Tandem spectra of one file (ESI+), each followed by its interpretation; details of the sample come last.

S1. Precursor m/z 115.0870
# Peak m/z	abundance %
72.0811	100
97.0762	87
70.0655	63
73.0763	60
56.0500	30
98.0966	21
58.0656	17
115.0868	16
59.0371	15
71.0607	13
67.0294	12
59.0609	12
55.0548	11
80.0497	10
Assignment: Ion C5H11N2O+, likely [M+H]+ of C5H10N2O; structure open. Eluted at 7.9 min.
Assigned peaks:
- m/z 55.0548 C4H7+ (CH4N2O lost)
- m/z 56.0500 C3H6N+ (C2H5NO lost)
- m/z 58.0656 C3H8N+ (C2H3NO lost)
- m/z 59.0609 C2H7N2+ (C3H4O lost)
- m/z 67.0294 C3H3N2+ (C2H8O lost)
- m/z 70.0655 C4H8N+ (CH3NO lost)
- m/z 71.0607 C3H7N2+ (C2H4O lost)
- m/z 72.0811 C4H10N+ (HNCO lost)
- m/z 73.0763 C3H9N2+ (C2H2O lost)
- m/z 80.0497 C5H6N+ (H2O + NH3 lost)
- m/z 97.0762 C5H9N2+ (H2O lost)
- m/z 115.0868 precursor

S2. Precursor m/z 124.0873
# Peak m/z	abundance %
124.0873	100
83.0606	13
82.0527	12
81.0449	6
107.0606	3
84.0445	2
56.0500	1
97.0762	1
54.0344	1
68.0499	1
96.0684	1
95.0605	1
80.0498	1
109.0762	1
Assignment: Ion formula C6H10N3+; adduct and structure open. Eluted at 7.0 min.
Assigned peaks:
- m/z 54.0344 C3H4N+ (C3H6N2 lost)
- m/z 56.0500 C3H6N+ (C3H4N2 lost)
- m/z 68.0499 C4H6N+ (C2H4N2 lost)
- m/z 80.0498 C5H6N+ (CH4N2 lost)
- m/z 81.0449 C4H5N2+ (C2H5N lost)
- m/z 83.0606 C4H7N2+ (C2H3N lost)
- m/z 95.0605 C5H7N2+ (CH3N lost)
- m/z 97.0762 C5H9N2+ (HCN lost)
- m/z 107.0606 C6H7N2+ (NH3 lost)
- m/z 124.0873 precursor

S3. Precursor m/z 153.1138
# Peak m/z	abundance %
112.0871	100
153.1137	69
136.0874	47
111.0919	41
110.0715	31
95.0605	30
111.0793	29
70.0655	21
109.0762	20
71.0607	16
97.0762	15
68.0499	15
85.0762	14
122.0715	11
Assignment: Ion formula C7H13N4+; adduct and structure open. Eluted at 7.7 min.
Assigned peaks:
- m/z 68.0499 C4H6N+ (C3H7N3 lost)
- m/z 70.0655 C4H8N+ (C3H5N3 lost)
- m/z 71.0607 C3H7N2+ (C4H6N2 lost)
- m/z 85.0762 C4H9N2+ (C3H4N2 lost)
- m/z 95.0605 C5H7N2+ (C2H6N2 lost)
- m/z 97.0762 C5H9N2+ (C2H4N2 lost)
- m/z 109.0762 C6H9N2+ (CH4N2 lost)
- m/z 110.0715 C5H8N3+ (C2H5N lost)
- m/z 111.0919 C6H11N2+ (CH2N2 lost)
- m/z 112.0871 C5H10N3+ (C2H3N lost)
- m/z 122.0715 C6H8N3+ (CH5N lost)
- m/z 136.0874 C7H10N3+ (NH3 lost)
- m/z 153.1137 precursor

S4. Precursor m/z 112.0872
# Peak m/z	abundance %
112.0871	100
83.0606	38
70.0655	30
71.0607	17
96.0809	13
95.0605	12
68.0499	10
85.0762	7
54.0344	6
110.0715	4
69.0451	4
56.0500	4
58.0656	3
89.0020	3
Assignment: Ion formula C5H10N3+; adduct and structure open. Eluted at 7.6 min.
Assigned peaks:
- m/z 54.0344 C3H4N+ (C2H6N2 lost)
- m/z 56.0500 C3H6N+ (C2H4N2 lost)
- m/z 58.0656 C3H8N+ (C2H2N2 lost)
- m/z 68.0499 C4H6N+ (CH4N2 lost)
- m/z 69.0451 C3H5N2+ (C2H5N lost)
- m/z 70.0655 C4H8N+ (CH2N2 lost)
- m/z 71.0607 C3H7N2+ (C2H3N lost)
- m/z 83.0606 C4H7N2+ (CH3N lost)
- m/z 85.0762 C4H9N2+ (HCN lost)
- m/z 95.0605 C5H7N2+ (NH3 lost)
- m/z 112.0871 precursor

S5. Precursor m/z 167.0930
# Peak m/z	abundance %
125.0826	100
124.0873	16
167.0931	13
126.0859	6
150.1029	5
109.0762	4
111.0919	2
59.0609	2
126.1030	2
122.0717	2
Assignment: Ion C7H11N4O+, likely [M+H]+ of C7H10N4O; structure open. Class: Organonitrogen compounds. Eluted at 7.5 min.
Structure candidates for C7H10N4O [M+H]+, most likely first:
- CC(=O)Nc1nc(C)nc(C)n1 (in silico) (6%)
- CC(=O)Nc1nnc(C)c(C)n1 (in silico) (5%)
- N-[6-(methylamino)pyrimidin-4-yl]acetamide, CNc1cc(NC(C)=O)ncn1 (4%)
- other (85%)
Assigned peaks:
- m/z 124.0873 C6H10N3+ (HNCO lost)
- m/z 125.0826 C5H9N4+ (C2H2O lost)
- m/z 167.0931 precursor

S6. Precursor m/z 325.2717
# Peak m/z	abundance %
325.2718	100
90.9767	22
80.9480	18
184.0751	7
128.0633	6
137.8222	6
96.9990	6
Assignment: No annotation. Eluted at 6.7 min.

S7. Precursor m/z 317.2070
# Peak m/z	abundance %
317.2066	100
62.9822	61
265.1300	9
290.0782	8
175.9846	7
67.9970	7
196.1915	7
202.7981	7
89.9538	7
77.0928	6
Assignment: No annotation. Eluted at 6.1 min.

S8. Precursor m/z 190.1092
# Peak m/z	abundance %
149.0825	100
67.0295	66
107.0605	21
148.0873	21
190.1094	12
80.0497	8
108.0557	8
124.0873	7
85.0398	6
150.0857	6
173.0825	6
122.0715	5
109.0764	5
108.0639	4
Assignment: Ion formula C9H12N5+; adduct and structure open. Eluted at 7.7 min.
Assigned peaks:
- m/z 67.0295 C3H3N2+
- m/z 80.0497 C5H6N+
- m/z 107.0605 C6H7N2+ (C3H5N3 lost)
- m/z 108.0557 C5H6N3+ (C4H6N2 lost)
- m/z 109.0764 C6H9N2+ (C3H3N3 lost)
- m/z 122.0715 C6H8N3+ (C3H4N2 lost)
- m/z 124.0873 C6H10N3+ (C3H2N2 lost)
- m/z 148.0873 C8H10N3+ (CH2N2 lost)
- m/z 149.0825 C7H9N4+ (C2H3N lost)
- m/z 173.0825 C9H9N4+ (NH3 lost)
- m/z 190.1094 precursor

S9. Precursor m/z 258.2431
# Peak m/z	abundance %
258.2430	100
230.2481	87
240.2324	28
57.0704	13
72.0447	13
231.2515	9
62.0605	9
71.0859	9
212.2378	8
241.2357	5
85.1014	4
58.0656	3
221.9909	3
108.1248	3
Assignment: Ion C15H32NO2+, likely [M+H]+ of C15H31NO2; structure open. Class: Carboxylic acids and derivatives. Eluted at 5.4 min.
Structure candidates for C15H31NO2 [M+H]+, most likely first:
- CCCCCCCCCCCCN(C=O)CCO (in silico) (20%)
- other (80%)
Assigned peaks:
- m/z 57.0704 C4H9+
- m/z 62.0605 C2H8NO+
- m/z 71.0859 C5H11+
- m/z 72.0447 C3H6NO+
- m/z 85.1014 C6H13+
- m/z 212.2378 C14H30N+ (CH2O2 lost)
- m/z 230.2481 C14H32NO+ (CO lost)
- m/z 240.2324 C15H30NO+ (H2O lost)
- m/z 258.2430 precursor

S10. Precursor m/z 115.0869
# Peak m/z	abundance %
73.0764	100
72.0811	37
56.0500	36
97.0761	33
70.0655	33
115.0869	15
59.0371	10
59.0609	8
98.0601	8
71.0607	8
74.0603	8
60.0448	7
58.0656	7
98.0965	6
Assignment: Ion C5H11N2O+, likely [M+H]+ of C5H10N2O; structure open. Eluted at 7.4 min.
Structure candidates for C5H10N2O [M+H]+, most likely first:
- N'-prop-1-en-2-ylacetohydrazide, C=C(C)NNC(C)=O (8%)
- N'-[(E)-prop-1-enyl]acetohydrazide, CC=CNNC(C)=O (6%)
- other (86%)
Assigned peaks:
- m/z 56.0500 C3H6N+ (C2H5NO lost)
- m/z 58.0656 C3H8N+ (C2H3NO lost)
- m/z 59.0609 C2H7N2+ (C3H4O lost)
- m/z 60.0448 C2H6NO+ (C3H5N lost)
- m/z 70.0655 C4H8N+ (CH3NO lost)
- m/z 71.0607 C3H7N2+ (C2H4O lost)
- m/z 72.0811 C4H10N+ (HNCO lost)
- m/z 73.0764 C3H9N2+ (C2H2O lost)
- m/z 74.0603 C3H8NO+ (C2H3N lost)
- m/z 97.0761 C5H9N2+ (H2O lost)
- m/z 98.0601 C5H8NO+ (NH3 lost)
- m/z 115.0869 precursor

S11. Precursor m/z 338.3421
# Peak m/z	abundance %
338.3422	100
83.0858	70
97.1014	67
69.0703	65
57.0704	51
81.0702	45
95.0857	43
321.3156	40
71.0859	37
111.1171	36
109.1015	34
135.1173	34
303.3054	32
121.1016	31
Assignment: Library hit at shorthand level: FA 22:1 amide | C22H43NO | [M+H]+. The chain is known only by its carbons and double bonds. Eluted at 7.6 min.
Assigned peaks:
- m/z 57.0704 C4H9+
- m/z 69.0703 C5H9+
- m/z 71.0859 C5H11+
- m/z 81.0702 C6H9+
- m/z 83.0858 C6H11+
- m/z 95.0857 C7H11+
- m/z 97.1014 C7H13+
- m/z 109.1015 C8H13+
- m/z 111.1171 C8H15+
- m/z 121.1016 C9H13+
- m/z 135.1173 C10H15+
- m/z 303.3054 C22H39+ (H2O + NH3 lost)
- m/z 321.3156 C22H41O+ (NH3 lost)
- m/z 338.3422 precursor

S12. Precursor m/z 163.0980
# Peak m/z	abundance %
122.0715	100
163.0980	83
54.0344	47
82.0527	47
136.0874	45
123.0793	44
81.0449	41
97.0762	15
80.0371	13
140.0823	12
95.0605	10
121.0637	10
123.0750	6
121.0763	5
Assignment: Ion formula C8H11N4+; adduct and structure open. Eluted at 7.9 min.
Assigned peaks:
- m/z 54.0344 C3H4N+
- m/z 80.0371 C4H4N2+•
- m/z 81.0449 C4H5N2+ (C4H6N2 lost)
- m/z 95.0605 C5H7N2+ (C3H4N2 lost)
- m/z 97.0762 C5H9N2+ (C3H2N2 lost)
- m/z 121.0763 C7H9N2+ (CH2N2 lost)
- m/z 122.0715 C6H8N3+ (C2H3N lost)
- m/z 123.0793 C6H9N3+•
- m/z 136.0874 C7H10N3+ (HCN lost)
- m/z 163.0980 precursor

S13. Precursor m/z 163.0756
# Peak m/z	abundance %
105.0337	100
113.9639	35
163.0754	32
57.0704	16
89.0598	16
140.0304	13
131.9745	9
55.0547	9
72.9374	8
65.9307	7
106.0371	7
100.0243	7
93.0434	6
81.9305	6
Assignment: Ion formula C10H11O2+; adduct and structure open. May be an in-source fragment. Eluted at 5.6 min.
Assigned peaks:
- m/z 55.0547 C4H7+
- m/z 105.0337 C7H5O+ (C3H6O lost)
- m/z 163.0754 precursor

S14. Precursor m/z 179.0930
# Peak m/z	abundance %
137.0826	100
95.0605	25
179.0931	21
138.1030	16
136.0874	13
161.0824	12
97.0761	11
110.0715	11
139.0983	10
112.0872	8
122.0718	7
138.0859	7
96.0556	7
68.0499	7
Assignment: Ion formula C8H11N4O+; adduct and structure open. Eluted at 7.8 min.
Assigned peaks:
- m/z 68.0499 C4H6N+
- m/z 95.0605 C5H7N2+ (C3H4N2O lost)
- m/z 96.0556 C4H6N3+ (C4H5NO lost)
- m/z 97.0761 C5H9N2+ (C3H2N2O lost)
- m/z 110.0715 C5H8N3+ (C3H3NO lost)
- m/z 112.0872 C5H10N3+ (C3HNO lost)
- m/z 122.0718 C6H8N3+ (C2H3NO lost)
- m/z 136.0874 C7H10N3+ (HNCO lost)
- m/z 137.0826 C6H9N4+ (C2H2O lost)
- m/z 161.0824 C8H9N4+ (H2O lost)
- m/z 179.0931 precursor

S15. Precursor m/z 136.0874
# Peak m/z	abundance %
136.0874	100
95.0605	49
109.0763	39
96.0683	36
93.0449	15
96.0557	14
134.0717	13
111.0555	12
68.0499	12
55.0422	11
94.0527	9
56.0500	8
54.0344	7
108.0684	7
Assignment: Ion formula C7H10N3+; adduct and structure open. Eluted at 7.7 min.
Assigned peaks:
- m/z 54.0344 C3H4N+ (C4H6N2 lost)
- m/z 56.0500 C3H6N+ (C4H4N2 lost)
- m/z 68.0499 C4H6N+ (C3H4N2 lost)
- m/z 93.0449 C5H5N2+ (C2H5N lost)
- m/z 94.0527 C5H6N2+•
- m/z 95.0605 C5H7N2+ (C2H3N lost)
- m/z 96.0557 C4H6N3+ (C3H4 lost)
- m/z 108.0684 C6H8N2+•
- m/z 109.0763 C6H9N2+ (HCN lost)
- m/z 136.0874 precursor

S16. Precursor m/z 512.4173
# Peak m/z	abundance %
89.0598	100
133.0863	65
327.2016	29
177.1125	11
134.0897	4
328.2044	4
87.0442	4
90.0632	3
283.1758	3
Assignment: Ion C26H58NO8+, likely [M+NH4]+ of C26H54O8; structure open. Class: Organooxygen compounds. Eluted at 5.9 min.
Structure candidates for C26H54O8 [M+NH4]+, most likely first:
- Dodecylheptaglycol, CCCCCCCCCCCCOCCOCCOCCOCCOCCOCCOCCO (30%)
- CCCCCCCCCCC(C)OCCOCCOCCOCCOCCOCCOCCO (in silico) (5%)
- other (65%)
Assigned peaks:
- m/z 89.0598 C4H9O2+
- m/z 133.0863 C6H13O3+
- m/z 177.1125 C8H17O4+
- m/z 327.2016 C14H31O8+

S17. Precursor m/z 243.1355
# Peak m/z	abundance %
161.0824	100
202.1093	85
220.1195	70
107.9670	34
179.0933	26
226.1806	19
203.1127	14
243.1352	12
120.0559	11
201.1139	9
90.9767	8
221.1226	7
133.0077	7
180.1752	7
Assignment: Ion formula C12H15N6+; adduct and structure open. This ion alone may not settle the call. Eluted at 7.7 min.
Assigned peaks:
- m/z 120.0559 C6H6N3+
- m/z 161.0824 C8H9N4+ (C4H6N2 lost)
- m/z 201.1139 C11H13N4+ (CH2N2 lost)
- m/z 202.1093 C10H12N5+ (C2H3N lost)
- m/z 243.1352 precursor

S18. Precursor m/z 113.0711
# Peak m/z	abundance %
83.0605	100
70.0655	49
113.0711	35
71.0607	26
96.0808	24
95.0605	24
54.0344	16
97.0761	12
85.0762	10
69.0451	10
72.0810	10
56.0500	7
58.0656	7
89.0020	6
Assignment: Ion C5H9N2O+, likely [M+H]+ of C5H8N2O; structure open. Eluted at 7.2 min.
Assigned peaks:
- m/z 54.0344 C3H4N+ (C2H5NO lost)
- m/z 56.0500 C3H6N+ (C2H3NO lost)
- m/z 58.0656 C3H8N+ (C2HNO lost)
- m/z 69.0451 C3H5N2+ (C2H4O lost)
- m/z 70.0655 C4H8N+ (HNCO lost)
- m/z 71.0607 C3H7N2+ (C2H2O lost)
- m/z 83.0605 C4H7N2+ (CH2O lost)
- m/z 85.0762 C4H9N2+ (CO lost)
- m/z 95.0605 C5H7N2+ (H2O lost)
- m/z 113.0711 precursor

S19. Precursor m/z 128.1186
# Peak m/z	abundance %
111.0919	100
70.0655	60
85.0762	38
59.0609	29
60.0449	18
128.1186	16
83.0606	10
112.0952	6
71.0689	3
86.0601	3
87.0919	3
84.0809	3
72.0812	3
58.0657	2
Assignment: Ion formula C6H14N3+; adduct and structure open. Eluted at 7.4 min.
Structure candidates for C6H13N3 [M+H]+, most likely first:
- 2-(2-methyl-4,5-dihydroimidazol-1-yl)ethanamine, CC1=NCCN1CCN (10%)
- other (90%)
Assigned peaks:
- m/z 59.0609 C2H7N2+ (C4H7N lost)
- m/z 70.0655 C4H8N+ (C2H6N2 lost)
- m/z 83.0606 C4H7N2+ (C2H7N lost)
- m/z 85.0762 C4H9N2+ (C2H5N lost)
- m/z 111.0919 C6H11N2+ (NH3 lost)
- m/z 128.1186 precursor

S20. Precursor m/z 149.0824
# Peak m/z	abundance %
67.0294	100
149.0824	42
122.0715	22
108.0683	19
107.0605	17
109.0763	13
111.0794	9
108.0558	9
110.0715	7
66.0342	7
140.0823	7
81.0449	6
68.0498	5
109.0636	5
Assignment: Ion formula C7H9N4+; adduct and structure open. Eluted at 7.2 min.
Assigned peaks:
- m/z 66.0342 C4H4N+ (C3H5N3 lost)
- m/z 67.0294 C3H3N2+ (C4H6N2 lost)
- m/z 68.0498 C4H6N+ (C3H3N3 lost)
- m/z 81.0449 C4H5N2+ (C3H4N2 lost)
- m/z 107.0605 C6H7N2+ (CH2N2 lost)
- m/z 108.0558 C5H6N3+ (C2H3N lost)
- m/z 108.0683 C6H8N2+•
- m/z 109.0763 C6H9N2+ (CN2 lost)
- m/z 110.0715 C5H8N3+ (C2HN lost)
- m/z 122.0715 C6H8N3+ (HCN lost)
- m/z 149.0824 precursor

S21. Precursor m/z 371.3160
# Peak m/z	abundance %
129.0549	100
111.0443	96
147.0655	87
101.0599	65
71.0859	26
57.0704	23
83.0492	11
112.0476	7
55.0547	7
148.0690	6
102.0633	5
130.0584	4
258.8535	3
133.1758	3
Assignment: Di(2-ethylhexyl) adipate, C22H42O4, [M+H]+, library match (level 2). SMILES CCCCC(CC)COC(=O)CCCCC(=O)OCC(CC)CCCC Isomers are not excluded. Eluted at 7.4 min.
Assigned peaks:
- m/z 55.0547 C4H7+
- m/z 57.0704 C4H9+
- m/z 71.0859 C5H11+
- m/z 83.0492 C5H7O+
- m/z 101.0599 C5H9O2+
- m/z 111.0443 C6H7O2+
- m/z 129.0549 C6H9O3+
- m/z 147.0655 C6H11O4+

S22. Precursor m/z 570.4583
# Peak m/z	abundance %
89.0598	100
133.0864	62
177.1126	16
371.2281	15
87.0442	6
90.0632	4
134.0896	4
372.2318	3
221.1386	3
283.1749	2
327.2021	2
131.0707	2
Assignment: Ion C29H64NO9+, likely [M+NH4]+ of C29H60O9; structure open. Eluted at 6.2 min.
Structure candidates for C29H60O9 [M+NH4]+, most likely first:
- CCCCCCCCCCCC(C)OCCOCCOCCOCCOCCOCCOCCOCCO (26%)
- CCCCCCCCCCCCCOCCOCCOCCOCCOCCOCCOCCOCCO (14%)
- CCCCCCCCCCC(CC)OCCOCCOCCOCCOCCOCCOCCOCCO (in silico) (4%)
- CCCCCCC(CCCCCC)OCCOCCOCCOCCOCCOCCOCCOCCO (in silico) (3%)
- other (53%)
Assigned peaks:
- m/z 87.0442 C4H7O2+
- m/z 89.0598 C4H9O2+
- m/z 133.0864 C6H13O3+
- m/z 177.1126 C8H17O4+
- m/z 371.2281 C16H35O9+

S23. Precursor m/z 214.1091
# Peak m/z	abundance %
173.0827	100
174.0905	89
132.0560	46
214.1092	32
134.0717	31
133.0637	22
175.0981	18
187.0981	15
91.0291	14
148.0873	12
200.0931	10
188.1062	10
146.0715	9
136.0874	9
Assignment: Ion formula C11H12N5+; adduct and structure open. Eluted at 7.8 min.
Assigned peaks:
- m/z 91.0291 C5H3N2+
- m/z 132.0560 C7H6N3+ (C4H6N2 lost)
- m/z 133.0637 C7H7N3+•
- m/z 134.0717 C7H8N3+ (C4H4N2 lost)
- m/z 136.0874 C7H10N3+ (C4H2N2 lost)
- m/z 146.0715 C8H8N3+ (C3H4N2 lost)
- m/z 148.0873 C8H10N3+ (C3H2N2 lost)
- m/z 173.0827 C9H9N4+ (C2H3N lost)
- m/z 174.0905 C9H10N4+•
- m/z 175.0981 C9H11N4+ (C2HN lost)
- m/z 187.0981 C10H11N4+ (HCN lost)
- m/z 200.0931 C10H10N5+ (CH2 lost)
- m/z 214.1092 precursor

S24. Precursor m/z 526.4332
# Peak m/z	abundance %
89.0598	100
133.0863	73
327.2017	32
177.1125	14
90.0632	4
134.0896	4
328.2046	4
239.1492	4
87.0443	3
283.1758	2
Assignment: Ion C27H60NO8+, likely [M+NH4]+ of C27H56O8; structure open. Eluted at 6.2 min.
Structure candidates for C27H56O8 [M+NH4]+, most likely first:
- CCCCCCCCCCCCCOCCOCCOCCOCCOCCOCCOCCO (19%)
- CCCCCCCCCCCC(C)OCCOCCOCCOCCOCCOCCOCCO (in silico) (10%)
- other (71%)
Assigned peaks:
- m/z 239.1492 C10H23O6+
- m/z 327.2017 C14H31O8+

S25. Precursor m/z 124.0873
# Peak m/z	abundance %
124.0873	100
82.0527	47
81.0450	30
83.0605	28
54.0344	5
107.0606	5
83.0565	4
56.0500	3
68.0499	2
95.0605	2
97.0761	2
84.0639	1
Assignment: Ion formula C6H10N3+; adduct and structure open. Eluted at 7.9 min.
Assigned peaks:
- m/z 54.0344 C3H4N+ (C3H6N2 lost)
- m/z 56.0500 C3H6N+ (C3H4N2 lost)
- m/z 68.0499 C4H6N+ (C2H4N2 lost)
- m/z 81.0450 C4H5N2+ (C2H5N lost)
- m/z 83.0605 C4H7N2+ (C2H3N lost)
- m/z 107.0606 C6H7N2+ (NH3 lost)
- m/z 124.0873 precursor

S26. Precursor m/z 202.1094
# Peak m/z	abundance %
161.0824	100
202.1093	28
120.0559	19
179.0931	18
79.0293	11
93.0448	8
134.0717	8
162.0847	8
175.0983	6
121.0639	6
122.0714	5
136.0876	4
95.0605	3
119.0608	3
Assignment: Ion formula C10H12N5+; adduct and structure open. Eluted at 7.6 min.
Assigned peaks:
- m/z 79.0293 C4H3N2+
- m/z 93.0448 C5H5N2+
- m/z 120.0559 C6H6N3+ (C4H6N2 lost)
- m/z 122.0714 C6H8N3+ (C4H4N2 lost)
- m/z 134.0717 C7H8N3+ (C3H4N2 lost)
- m/z 136.0876 C7H10N3+ (C3H2N2 lost)
- m/z 161.0824 C8H9N4+ (C2H3N lost)
- m/z 175.0983 C9H11N4+ (HCN lost)
- m/z 202.1093 precursor

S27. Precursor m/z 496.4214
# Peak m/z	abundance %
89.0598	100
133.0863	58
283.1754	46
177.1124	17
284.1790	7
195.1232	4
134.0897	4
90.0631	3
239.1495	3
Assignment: Ion C26H58NO7+, likely [M+NH4]+ of C26H54O7; structure open. Eluted at 6.6 min.
Structure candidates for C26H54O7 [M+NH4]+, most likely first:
- 3,6,9,12,15,18-Hexaoxadotriacontan-1-ol, CCCCCCCCCCCCCCOCCOCCOCCOCCOCCOCCO (30%)
- CCCCCCCCCCCCC(C)OCCOCCOCCOCCOCCOCCO (in silico) (7%)
- other (63%)
Assigned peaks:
- m/z 283.1754 C12H27O7+

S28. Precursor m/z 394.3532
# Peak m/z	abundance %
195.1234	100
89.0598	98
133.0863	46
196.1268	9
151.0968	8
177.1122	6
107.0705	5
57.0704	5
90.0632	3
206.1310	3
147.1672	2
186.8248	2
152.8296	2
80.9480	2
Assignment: Ion C21H48NO5+, likely [M+NH4]+ of C21H44O5; structure open. Eluted at 6.3 min.
Structure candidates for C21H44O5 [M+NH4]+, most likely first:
- 2-[2-[2-(2-tridecoxyethoxy)ethoxy]ethoxy]ethanol, CCCCCCCCCCCCCOCCOCCOCCOCCO (13%)
- 2-[2-[2-(2-tridecan-7-yloxyethoxy)ethoxy]ethoxy]ethanol, CCCCCCC(CCCCCC)OCCOCCOCCOCCO (6%)
- CCCCCCCCCCCC(C)OCCOCCOCCOCCO (in silico) (4%)
- other (77%)
Assigned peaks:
- m/z 57.0704 C4H9+
- m/z 107.0705 C4H11O3+
- m/z 151.0968 C6H15O4+
- m/z 195.1234 C8H19O5+

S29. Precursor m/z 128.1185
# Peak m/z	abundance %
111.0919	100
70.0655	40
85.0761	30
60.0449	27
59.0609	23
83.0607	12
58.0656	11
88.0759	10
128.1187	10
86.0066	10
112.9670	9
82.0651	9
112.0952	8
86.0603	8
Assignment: Ion formula C6H14N3+; adduct and structure open. Eluted at 6.7 min.
Structure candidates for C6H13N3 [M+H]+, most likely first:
- 2-(2-methyl-4,5-dihydroimidazol-1-yl)ethanamine, CC1=NCCN1CCN (10%)
- other (90%)
Assigned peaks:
- m/z 58.0656 C3H8N+ (C3H6N2 lost)
- m/z 59.0609 C2H7N2+ (C4H7N lost)
- m/z 70.0655 C4H8N+ (C2H6N2 lost)
- m/z 82.0651 C5H8N+ (CH6N2 lost)
- m/z 83.0607 C4H7N2+ (C2H7N lost)
- m/z 85.0761 C4H9N2+ (C2H5N lost)
- m/z 111.0919 C6H11N2+ (NH3 lost)
- m/z 128.1187 precursor

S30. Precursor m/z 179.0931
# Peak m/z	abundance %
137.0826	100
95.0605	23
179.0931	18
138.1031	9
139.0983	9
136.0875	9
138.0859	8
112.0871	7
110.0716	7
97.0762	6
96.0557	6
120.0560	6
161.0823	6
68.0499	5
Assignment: Ion formula C8H11N4O+; adduct and structure open. Eluted at 7.4 min.
Assigned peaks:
- m/z 68.0499 C4H6N+
- m/z 95.0605 C5H7N2+ (C3H4N2O lost)
- m/z 96.0557 C4H6N3+ (C4H5NO lost)
- m/z 97.0762 C5H9N2+ (C3H2N2O lost)
- m/z 110.0716 C5H8N3+ (C3H3NO lost)
- m/z 112.0871 C5H10N3+ (C3HNO lost)
- m/z 120.0560 C6H6N3+ (C2H5NO lost)
- m/z 136.0875 C7H10N3+ (HNCO lost)
- m/z 137.0826 C6H9N4+ (C2H2O lost)
- m/z 161.0823 C8H9N4+ (H2O lost)
- m/z 179.0931 precursor

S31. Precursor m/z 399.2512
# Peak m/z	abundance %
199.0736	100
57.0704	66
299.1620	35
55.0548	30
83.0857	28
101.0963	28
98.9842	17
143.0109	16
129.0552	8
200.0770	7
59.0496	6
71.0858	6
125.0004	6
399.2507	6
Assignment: Best structure, with high confidence: Tri(butoxyethyl)phosphate, CCCCOCCOP(=O)(OCCOCCCC)OCCOCCCC (C18H39O7P, [M+H]+). Eluted at 5.6 min.
Structure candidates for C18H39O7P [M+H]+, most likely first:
- Tri(butoxyethyl)phosphate, CCCCOCCOP(=O)(OCCOCCCC)OCCOCCCC (94%)
- other (6%)
Assigned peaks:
- m/z 55.0548 C4H7+
- m/z 57.0704 C4H9+
- m/z 59.0496 C3H7O+
- m/z 71.0858 C5H11+
- m/z 83.0857 C6H11+
- m/z 98.9842 H4O4P+
- m/z 101.0963 C6H13O+
- m/z 125.0004 C2H6O4P+
- m/z 129.0552 C6H9O3+
- m/z 143.0109 C2H8O5P+
- m/z 199.0736 C6H16O5P+
- m/z 299.1620 C12H28O6P+
- m/z 399.2507 precursor

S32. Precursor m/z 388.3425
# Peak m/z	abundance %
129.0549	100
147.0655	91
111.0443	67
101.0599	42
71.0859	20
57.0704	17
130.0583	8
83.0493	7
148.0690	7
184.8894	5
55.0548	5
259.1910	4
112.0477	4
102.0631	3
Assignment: Best structure, with high confidence: Di(2-ethylhexyl) adipate, CCCCC(CC)COC(=O)CCCCC(=O)OCC(CC)CCCC (C22H42O4, [M+NH4]+). Class: Fatty Acyls. Eluted at 7.4 min.
Structure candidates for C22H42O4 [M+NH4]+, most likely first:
- Di(2-ethylhexyl) adipate, CCCCC(CC)COC(=O)CCCCC(=O)OCC(CC)CCCC (91%)
- other (9%)
Assigned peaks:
- m/z 55.0548 C4H7+
- m/z 57.0704 C4H9+
- m/z 71.0859 C5H11+
- m/z 83.0493 C5H7O+
- m/z 101.0599 C5H9O2+
- m/z 111.0443 C6H7O2+
- m/z 129.0549 C6H9O3+
- m/z 147.0655 C6H11O4+
- m/z 259.1910 C14H27O4+

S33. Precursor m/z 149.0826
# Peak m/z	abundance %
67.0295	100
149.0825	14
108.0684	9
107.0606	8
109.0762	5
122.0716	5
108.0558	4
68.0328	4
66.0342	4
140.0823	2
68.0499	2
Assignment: Ion formula C7H9N4+; adduct and structure open. Eluted at 7.5 min.
Assigned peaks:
- m/z 67.0295 C3H3N2+ (C4H6N2 lost)
- m/z 107.0606 C6H7N2+ (CH2N2 lost)
- m/z 108.0558 C5H6N3+ (C2H3N lost)
- m/z 109.0762 C6H9N2+ (CN2 lost)
- m/z 122.0716 C6H8N3+ (HCN lost)
- m/z 149.0825 precursor

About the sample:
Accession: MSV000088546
